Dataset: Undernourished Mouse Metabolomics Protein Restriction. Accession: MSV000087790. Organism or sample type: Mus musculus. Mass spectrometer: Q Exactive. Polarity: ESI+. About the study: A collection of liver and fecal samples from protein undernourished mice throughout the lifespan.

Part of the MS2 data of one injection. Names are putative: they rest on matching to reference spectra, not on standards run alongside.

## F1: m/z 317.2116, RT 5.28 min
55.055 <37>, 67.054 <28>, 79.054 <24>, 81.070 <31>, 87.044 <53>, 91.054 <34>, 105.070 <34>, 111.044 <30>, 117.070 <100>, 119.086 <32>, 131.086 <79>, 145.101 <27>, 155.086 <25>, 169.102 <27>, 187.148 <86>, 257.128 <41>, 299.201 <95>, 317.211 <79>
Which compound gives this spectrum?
Composition C20H29O3+; not identified further. Estimated probability 1.00.

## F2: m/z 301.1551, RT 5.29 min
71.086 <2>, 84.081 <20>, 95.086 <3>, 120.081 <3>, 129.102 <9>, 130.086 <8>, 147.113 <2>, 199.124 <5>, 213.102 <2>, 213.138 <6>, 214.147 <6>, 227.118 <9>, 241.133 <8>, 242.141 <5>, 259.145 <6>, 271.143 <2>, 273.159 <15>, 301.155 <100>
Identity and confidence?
Main product ions: 273.159 C16H21N2O2+, 129.102 C6H13N2O+, 84.081 C5H10N+. Composition C17H21N2O3+; not identified further. Estimated probability 0.99.
Ranked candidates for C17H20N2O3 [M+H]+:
- C=CC1=C(C)C(=O)NC1=Cc1[nH]c(C)c(CCC(=O)O)c1C: 0.12
- C=CC1=C(C)C(=Cc2[nH]c(C)c(CCC(=O)O)c2C)NC1=O: 0.04
- something else: 0.84

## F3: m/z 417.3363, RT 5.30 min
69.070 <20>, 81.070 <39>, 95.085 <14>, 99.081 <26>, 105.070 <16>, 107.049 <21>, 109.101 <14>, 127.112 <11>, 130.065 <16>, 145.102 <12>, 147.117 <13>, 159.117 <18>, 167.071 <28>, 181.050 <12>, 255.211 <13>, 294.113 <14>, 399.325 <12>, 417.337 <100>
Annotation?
Peaks explained: 167.071 C9H11O3+, 159.117 C12H15+, 107.049 C7H7O+, 99.081 C6H11O+, 81.070 C6H9+, 69.070 C5H9+. Composition C27H45O3+; not identified further. Estimated probability 1.00.

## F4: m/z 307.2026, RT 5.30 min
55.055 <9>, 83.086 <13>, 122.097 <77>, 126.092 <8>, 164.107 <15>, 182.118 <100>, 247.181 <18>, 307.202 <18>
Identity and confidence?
Ion formula probably C17H27N2O3+. Estimated probability 0.51.

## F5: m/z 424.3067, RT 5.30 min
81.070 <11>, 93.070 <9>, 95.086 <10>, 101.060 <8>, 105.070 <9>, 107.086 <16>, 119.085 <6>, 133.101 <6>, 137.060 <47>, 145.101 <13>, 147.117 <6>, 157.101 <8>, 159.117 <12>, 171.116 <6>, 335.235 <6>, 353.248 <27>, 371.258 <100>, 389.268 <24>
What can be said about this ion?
Tentative: 3-Dehydrocholic acid (C24H38O5, [M+NH4]+), CC(CCC(=O)O)C1CCC2C3C(O)CC4CC(=O)CCC4(C)C3CC(O)C12C, or a close isomer.

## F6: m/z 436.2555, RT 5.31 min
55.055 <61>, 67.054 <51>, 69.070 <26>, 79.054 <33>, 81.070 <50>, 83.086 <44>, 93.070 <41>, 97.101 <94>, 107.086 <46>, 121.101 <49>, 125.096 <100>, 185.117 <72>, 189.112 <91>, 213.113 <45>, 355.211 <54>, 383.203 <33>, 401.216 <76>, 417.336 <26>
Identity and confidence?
Likely formula C20H34O9 ([M+NH4]+, ion C20H38NO9+). Estimated probability 0.93.

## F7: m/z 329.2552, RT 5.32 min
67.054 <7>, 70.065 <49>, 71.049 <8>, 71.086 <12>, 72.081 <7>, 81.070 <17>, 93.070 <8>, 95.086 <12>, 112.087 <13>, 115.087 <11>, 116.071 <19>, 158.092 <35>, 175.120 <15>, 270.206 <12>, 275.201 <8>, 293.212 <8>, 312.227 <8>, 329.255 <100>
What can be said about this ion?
Level 3: C16H32N4O3 | [M+H]+ | C10:0 N-Acyl Arginine or isomer | CCCCCCCCCC(=O)NC(CCCN=C(N)N)C(=O)O

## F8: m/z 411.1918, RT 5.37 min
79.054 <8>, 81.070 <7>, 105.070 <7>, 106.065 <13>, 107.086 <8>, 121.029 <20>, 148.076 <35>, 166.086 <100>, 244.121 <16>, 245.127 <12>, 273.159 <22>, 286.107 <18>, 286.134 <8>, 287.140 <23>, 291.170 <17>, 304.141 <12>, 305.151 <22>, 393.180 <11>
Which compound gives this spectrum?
Ion formula probably C23H27N2O5+. Estimated probability 0.85.

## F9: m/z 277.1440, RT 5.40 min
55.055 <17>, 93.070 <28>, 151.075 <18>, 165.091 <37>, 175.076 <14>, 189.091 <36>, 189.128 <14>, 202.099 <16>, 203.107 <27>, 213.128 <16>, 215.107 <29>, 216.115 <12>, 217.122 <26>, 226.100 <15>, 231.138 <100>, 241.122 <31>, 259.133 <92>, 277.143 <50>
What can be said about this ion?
Peaks explained: 259.133 C16H19O3+, 241.122 C16H17O2+, 231.138 C15H19O2+, 215.107 C14H15O2+, 189.091 C12H13O2+, 165.091 C10H13O2+. Likely formula C16H20O4 ([M+H]+, ion C16H21O4+). Estimated probability 0.83.
Ranked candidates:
- CC1=C(C)C(=O)C(CCC2(C)CCC(=O)O2)=C(C)C1=O as [M+H]+: 0.21
- CC(=CCC1=C(C)C(=O)C(C)=C(C)C1=O)CCC(=O)O as [M+H]+: 0.16
- Tocopheronic acid, CC1=C(C)C(=O)C(CCC(C)(O)CCC(=O)O)=C(C)C1=O as [M+H-H2O]+: 0.07
- something else: 0.56

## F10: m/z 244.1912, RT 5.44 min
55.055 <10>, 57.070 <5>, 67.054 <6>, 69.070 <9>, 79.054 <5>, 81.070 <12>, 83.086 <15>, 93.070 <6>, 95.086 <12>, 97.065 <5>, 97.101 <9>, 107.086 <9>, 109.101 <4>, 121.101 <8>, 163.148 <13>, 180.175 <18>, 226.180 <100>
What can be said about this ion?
Fragments: 226.180 C13H24NO2+, 180.175 C12H22N+, 83.086 C6H11+. Likely formula C13H25NO3 ([M+H]+, ion C13H26NO3+). Estimated probability 0.96.
Ranked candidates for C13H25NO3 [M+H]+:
- 13-amino-13-oxotridecanoic acid, NC(=O)CCCCCCCCCCCC(=O)O (in silico): 0.21
- something else: 0.79

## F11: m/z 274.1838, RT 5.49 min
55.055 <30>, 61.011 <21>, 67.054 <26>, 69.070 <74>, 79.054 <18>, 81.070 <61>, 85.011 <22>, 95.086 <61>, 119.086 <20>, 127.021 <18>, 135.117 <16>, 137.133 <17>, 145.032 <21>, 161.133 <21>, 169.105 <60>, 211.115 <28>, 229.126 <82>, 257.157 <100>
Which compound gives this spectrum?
Composition C14H28NO2S+; not identified further. Estimated probability 0.93.

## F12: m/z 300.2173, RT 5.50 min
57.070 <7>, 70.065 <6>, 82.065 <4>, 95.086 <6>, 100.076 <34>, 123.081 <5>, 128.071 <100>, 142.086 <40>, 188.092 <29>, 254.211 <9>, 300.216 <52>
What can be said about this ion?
Likely formula C16H29NO4 ([M+H]+, ion C16H30NO4+). Estimated probability 0.98.
Ranked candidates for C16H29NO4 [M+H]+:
- 4-(2-ethylhexoxy)-4-oxo-2-pyrrolidin-1-ylbutanoic acid, CCCCC(CC)COC(=O)CC(C(=O)O)N1CCCC1: 0.22
- CCCCC(CC)COC(=O)CCN1CCCC1C(=O)O (in silico): 0.08
- something else: 0.70
